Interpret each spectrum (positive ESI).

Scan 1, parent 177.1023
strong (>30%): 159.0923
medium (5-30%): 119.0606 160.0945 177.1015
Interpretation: C10H13N2O+; most likely C10H12N2O as [M+H]+. No structure assigned. Confidence 0.86. RT = 41 s.
Peak formulas, by exact mass: m/z 119.0606 C7H7N2+ (loss of C3H6O); m/z 159.0923 C10H11N2+ (loss of H2O); m/z 177.1015 precursor
Structure candidates for C10H12N2O [M+H]+, most likely first: 3-(1H-benzimidazol-2-yl)propan-1-ol, OCCCc1nc2ccccc2[nH]1 0.45; other 0.55

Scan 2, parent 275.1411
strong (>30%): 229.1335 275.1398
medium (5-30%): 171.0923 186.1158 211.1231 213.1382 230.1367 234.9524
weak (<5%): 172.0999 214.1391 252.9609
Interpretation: Ion formula probably C15H19N2O3+. Confidence 0.66. RT = 225 s.
Peak formulas, by exact mass: m/z 171.0923 C11H11N2+; m/z 211.1231 C14H15N2+ (loss of CH2O2 + H2O); m/z 213.1382 C14H17N2+ (loss of CH2O3); m/z 229.1335 C14H17N2O+ (loss of CH2O2); m/z 275.1398 precursor

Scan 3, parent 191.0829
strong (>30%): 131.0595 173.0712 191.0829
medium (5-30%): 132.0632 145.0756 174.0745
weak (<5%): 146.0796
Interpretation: Neutral formula C10H10N2O2 ([M+H]+); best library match Procodazole, SMILES O=C(O)CCc1nc2ccccc2[nH]1. Belongs to Benzimidazoles. RT = 33 s.
Peak formulas, by exact mass: m/z 131.0595 C8H7N2+ (loss of C2H4O2); m/z 145.0756 C9H9N2+ (loss of CH2O2); m/z 173.0712 C10H9N2O+ (loss of H2O); m/z 191.0829 precursor

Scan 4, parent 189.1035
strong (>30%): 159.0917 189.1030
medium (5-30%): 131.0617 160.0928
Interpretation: C11H13N2O+; most likely C11H12N2O as [M+H]+. No structure assigned. Confidence 0.91. RT = 86 s.
Peak formulas, by exact mass: m/z 131.0617 C8H7N2+ (loss of C3H6O); m/z 159.0917 C10H11N2+ (loss of CH2O); m/z 189.1030 precursor
